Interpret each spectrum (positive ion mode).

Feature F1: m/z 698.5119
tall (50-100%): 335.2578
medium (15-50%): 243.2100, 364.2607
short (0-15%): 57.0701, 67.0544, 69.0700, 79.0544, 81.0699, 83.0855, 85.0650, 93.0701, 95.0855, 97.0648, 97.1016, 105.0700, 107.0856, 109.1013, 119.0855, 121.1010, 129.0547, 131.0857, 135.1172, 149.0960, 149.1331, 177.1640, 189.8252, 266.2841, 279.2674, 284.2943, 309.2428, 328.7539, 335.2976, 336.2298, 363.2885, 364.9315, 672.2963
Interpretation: Ion formula C39H73NO7P+; adduct and structure open. Class: Glycerophospholipids. (p = 1.00).
Annotated peaks: 57.0701 C4H9+ | 67.0544 C5H7+ | 81.0699 C6H9+ | 83.0855 C6H11+ | 93.0701 C7H9+ | 95.0855 C7H11+ | 107.0856 C8H11+ | 119.0855 C9H11+ | 121.1010 C9H13+ | 129.0547 C6H9O3+ | 135.1172 C10H15+ | 177.1640 C13H21+ | 243.2100 C18H27+ | 266.2841 C18H36N+ | 309.2428 C19H33O3+ | 335.2578 C21H35O3+ | 363.2885 C23H39O3+ | 364.2607 C18H39NO4P+

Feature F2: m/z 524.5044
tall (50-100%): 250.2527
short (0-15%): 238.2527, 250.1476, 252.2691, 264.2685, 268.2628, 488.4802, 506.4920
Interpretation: C33H66NO3+; most likely C33H65NO3 as [M+H]+. No structure assigned. Class: Sphingolipids. (p = 0.98).
Annotated peaks: 238.2527 C16H32N+ | 250.2527 C17H32N+ | 264.2685 C18H34N+ | 268.2628 C17H34NO+ | 506.4920 C33H64NO2+ (loss of H2O)

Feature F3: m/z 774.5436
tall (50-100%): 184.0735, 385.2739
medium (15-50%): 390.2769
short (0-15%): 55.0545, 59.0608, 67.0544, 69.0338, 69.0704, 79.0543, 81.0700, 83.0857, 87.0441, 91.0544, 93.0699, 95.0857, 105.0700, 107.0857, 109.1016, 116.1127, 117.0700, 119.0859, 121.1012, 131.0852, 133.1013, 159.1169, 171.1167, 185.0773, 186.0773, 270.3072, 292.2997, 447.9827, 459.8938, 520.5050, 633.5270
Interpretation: Ion formula C45H77NO7P+; adduct and structure open. Class: Glycerophospholipids. (p = 0.99).
Annotated peaks: 67.0544 C5H7+ | 79.0543 C6H7+ | 81.0700 C6H9+ | 91.0544 C7H7+ | 93.0699 C7H9+ | 95.0857 C7H11+ | 107.0857 C8H11+ | 131.0852 C10H11+ | 184.0735 C5H15NO4P+ | 385.2739 C25H37O3+ | 390.2769 C20H41NO4P+

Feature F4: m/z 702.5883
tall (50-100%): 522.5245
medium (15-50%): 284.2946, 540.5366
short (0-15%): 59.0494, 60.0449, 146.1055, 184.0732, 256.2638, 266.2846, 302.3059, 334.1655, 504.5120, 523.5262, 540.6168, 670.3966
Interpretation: HexCer 34:0;O2, C40H79NO8, [M+H]+ (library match). Belongs to hexosylceramide. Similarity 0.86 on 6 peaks.
Annotated peaks: 256.2638 C16H34NO+ | 266.2846 C18H36N+ | 284.2946 C18H38NO+ | 522.5245 C34H68NO2+ (loss of C6H12O6) | 540.5366 C34H70NO3+ (loss of C6H10O5)

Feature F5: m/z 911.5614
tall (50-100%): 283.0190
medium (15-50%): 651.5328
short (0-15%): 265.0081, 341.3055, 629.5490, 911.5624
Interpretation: Lipid PI 38:3 (C47H85O13P, [M+Na]+); chains and positions are not fixed. (p = 0.96).
Annotated peaks: 283.0190 C6H13NaO9P+ | 341.3055 C21H41O3+ | 911.5624 C47H85NaO13P+ (precursor)

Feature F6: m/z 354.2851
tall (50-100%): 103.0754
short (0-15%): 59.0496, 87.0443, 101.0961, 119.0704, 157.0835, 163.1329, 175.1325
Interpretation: C17H40NO6+; most likely C17H36O6 as [M+NH4]+. No structure assigned. Class: Organooxygen compounds. (p = 0.94).
Annotated peaks: 59.0496 C3H7O+ | 87.0443 C4H7O2+ | 103.0754 C5H11O2+ | 119.0704 C5H11O3+
Ranked candidates for C17H36O6 [M+NH4]+: CCCCOCCOCCOCOCCOCCOCCCC 0.42 | not listed 0.58

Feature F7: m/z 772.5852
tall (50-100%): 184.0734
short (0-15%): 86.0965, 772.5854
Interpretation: C43H83NO8P+; most likely C43H82NO8P as [M+H]+. No structure assigned. Class: Glycerophospholipids. (p = 0.99).
Annotated peaks: 184.0734 C5H15NO4P+ | 772.5854 C43H83NO8P+ (precursor)

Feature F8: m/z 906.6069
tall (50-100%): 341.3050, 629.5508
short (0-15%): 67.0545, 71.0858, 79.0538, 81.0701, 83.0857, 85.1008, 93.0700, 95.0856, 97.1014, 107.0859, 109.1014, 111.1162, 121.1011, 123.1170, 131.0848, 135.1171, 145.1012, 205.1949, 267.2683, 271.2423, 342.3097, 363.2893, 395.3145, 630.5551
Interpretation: Lipid: PI 38:3 (C47H85O13P, [M+NH4]+).
Annotated peaks: 95.0856 C7H11+ | 205.1949 C15H25+ | 341.3050 C21H41O3+ | 629.5508 C41H73O4+

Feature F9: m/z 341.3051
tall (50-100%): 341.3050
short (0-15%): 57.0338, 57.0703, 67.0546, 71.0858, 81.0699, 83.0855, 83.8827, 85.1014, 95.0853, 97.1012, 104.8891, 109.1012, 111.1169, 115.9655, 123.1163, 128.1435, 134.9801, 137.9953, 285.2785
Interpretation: Ion formula C21H41O3+; adduct and structure open. Class: Glycerolipids. Possibly formed in the source. (p = 1.00) Co-elutes with F8, which gives this ion as a fragment: possibly formed in the source.
Annotated peaks: 57.0338 C3H5O+ | 57.0703 C4H9+ | 67.0546 C5H7+ | 71.0858 C5H11+ | 81.0699 C6H9+ | 83.0855 C6H11+ | 85.1014 C6H13+ | 95.0853 C7H11+ | 97.1012 C7H13+ | 109.1012 C8H13+ | 111.1169 C8H15+ | 123.1163 C9H15+ | 285.2785 C18H37O2+ (loss of C3H4O) | 341.3050 C21H41O3+ (precursor)

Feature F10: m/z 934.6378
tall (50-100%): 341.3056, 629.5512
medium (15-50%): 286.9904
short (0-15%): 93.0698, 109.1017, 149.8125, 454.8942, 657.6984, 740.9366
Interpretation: No confident match or formula.

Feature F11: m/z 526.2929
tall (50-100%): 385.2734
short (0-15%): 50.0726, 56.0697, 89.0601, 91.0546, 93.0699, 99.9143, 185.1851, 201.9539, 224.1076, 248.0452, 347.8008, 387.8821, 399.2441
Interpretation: Fragments are those of a lysophosphatidylethanolamine. Mass fits LPE 22:6, C27H44NO7P, as [M+H]+.
Annotated peaks: 93.0699 C7H9+ | 224.1076 C15H14NO+ | 385.2734 C25H37O3+ (loss of C2H8NO4P)

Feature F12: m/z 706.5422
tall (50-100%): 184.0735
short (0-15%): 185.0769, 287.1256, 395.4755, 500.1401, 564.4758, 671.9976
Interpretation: PC 30:0, C38H76NO8P, [M+H]+; phosphatidylcholine by its class-specific fragments.
Annotated peaks: 184.0735 C5H15NO4P+

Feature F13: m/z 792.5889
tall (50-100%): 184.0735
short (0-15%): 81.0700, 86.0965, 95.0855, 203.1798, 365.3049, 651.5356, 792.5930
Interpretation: Level 3: PC O-38:6 | C46H82NO7P | [M+H]+.
Annotated peaks: 184.0735 C5H15NO4P+ | 365.3049 C23H41O3+ | 792.5930 C46H83NO7P+ (precursor)

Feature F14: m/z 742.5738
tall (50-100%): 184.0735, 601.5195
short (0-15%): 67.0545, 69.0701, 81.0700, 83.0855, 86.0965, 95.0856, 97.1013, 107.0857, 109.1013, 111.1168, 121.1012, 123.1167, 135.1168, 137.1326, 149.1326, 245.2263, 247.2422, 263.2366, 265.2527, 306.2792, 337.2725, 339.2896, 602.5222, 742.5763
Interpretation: [M+H]+ of PC O-34:3, C42H80NO7P (rule-based lipid annotation).
Annotated peaks: 81.0700 C6H9+ | 95.0856 C7H11+ | 184.0735 C5H15NO4P+ | 265.2527 C18H33O+ | 339.2896 C21H39O3+ | 601.5195 C39H69O4+ (loss of C3H12NO3P) | 742.5763 C42H81NO7P+ (precursor)

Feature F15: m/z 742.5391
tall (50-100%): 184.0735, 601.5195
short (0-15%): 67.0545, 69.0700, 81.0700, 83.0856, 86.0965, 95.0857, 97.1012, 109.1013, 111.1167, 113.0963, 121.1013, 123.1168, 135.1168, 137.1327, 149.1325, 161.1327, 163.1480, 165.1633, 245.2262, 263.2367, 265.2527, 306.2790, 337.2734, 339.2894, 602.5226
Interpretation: Ion formula C41H77NO8P+; adduct and structure open. Class: Glycerophospholipids. (p = 0.99).
Annotated peaks: 81.0700 C6H9+ | 95.0857 C7H11+ | 109.1013 C8H13+ | 184.0735 C5H15NO4P+ | 265.2527 C18H33O+ | 339.2894 C21H39O3+ | 601.5195 C39H69O4+ (loss of C2H8NO4P)

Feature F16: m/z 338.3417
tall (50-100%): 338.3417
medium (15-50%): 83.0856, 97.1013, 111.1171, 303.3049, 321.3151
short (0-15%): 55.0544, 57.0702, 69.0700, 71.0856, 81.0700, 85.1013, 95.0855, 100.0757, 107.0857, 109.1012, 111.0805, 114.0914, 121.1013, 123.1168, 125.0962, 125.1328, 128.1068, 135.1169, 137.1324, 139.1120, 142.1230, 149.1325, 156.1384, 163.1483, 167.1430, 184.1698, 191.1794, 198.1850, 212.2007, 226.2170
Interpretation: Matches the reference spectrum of FA 22:1 amide: C22H43NO, ion [M+H]+. Compound class: fatty acid amide.
Annotated peaks: 55.0544 C4H7+ | 57.0702 C4H9+ | 69.0700 C5H9+ | 71.0856 C5H11+ | 81.0700 C6H9+ | 83.0856 C6H11+ | 85.1013 C6H13+ | 95.0855 C7H11+ | 97.1013 C7H13+ | 100.0757 C5H10NO+ | 107.0857 C8H11+ | 109.1012 C8H13+ | 111.0805 C7H11O+ | 111.1171 C8H15+ | 114.0914 C6H12NO+ | 121.1013 C9H13+ | 123.1168 C9H15+ | 125.0962 C8H13O+ | 125.1328 C9H17+ | 128.1068 C7H14NO+ | 135.1169 C10H15+ | 137.1324 C10H17+ | 139.1120 C9H15O+ (loss of C13H29N) | 142.1230 C8H16NO+ (loss of C14H28) | 149.1325 C11H17+ (loss of C11H27NO) | 156.1384 C9H18NO+ (loss of C13H26) | 163.1483 C12H19+ (loss of C10H25NO) | 167.1430 C11H19O+ (loss of C11H25N) | 184.1698 C11H22NO+ (loss of C11H22) | 198.1850 C12H24NO+ (loss of C10H20) | 212.2007 C13H26NO+ (loss of C9H18) | 226.2170 C14H28NO+ (loss of C8H16) | 303.3049 C22H39+ (loss of H2O + NH3) | 321.3151 C22H41O+ (loss of NH3) | 338.3417 C22H44NO+ (precursor)

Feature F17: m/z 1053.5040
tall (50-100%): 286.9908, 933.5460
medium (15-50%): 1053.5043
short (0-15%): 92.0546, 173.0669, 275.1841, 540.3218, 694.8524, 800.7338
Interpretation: Unassigned.

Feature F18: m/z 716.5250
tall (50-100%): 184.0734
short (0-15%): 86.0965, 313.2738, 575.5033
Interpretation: Ion formula C39H75NO8P+; adduct and structure open. Class: Glycerophospholipids. (p = 0.99).
Annotated peaks: 184.0734 C5H15NO4P+ | 575.5033 C37H67O4+ (loss of C2H8NO4P)

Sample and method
Source: Homo sapiens
MS platform: Thermo Q Exactive Orbitrap
Preparation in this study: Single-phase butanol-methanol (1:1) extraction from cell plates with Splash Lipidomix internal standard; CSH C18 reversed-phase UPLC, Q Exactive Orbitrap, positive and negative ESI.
Extract: butanol-methanol (1:1)
Material: LNCaP AI cells
Strain: LNCaP AI
Method: positive polarity, reversed-phase C18
Sample: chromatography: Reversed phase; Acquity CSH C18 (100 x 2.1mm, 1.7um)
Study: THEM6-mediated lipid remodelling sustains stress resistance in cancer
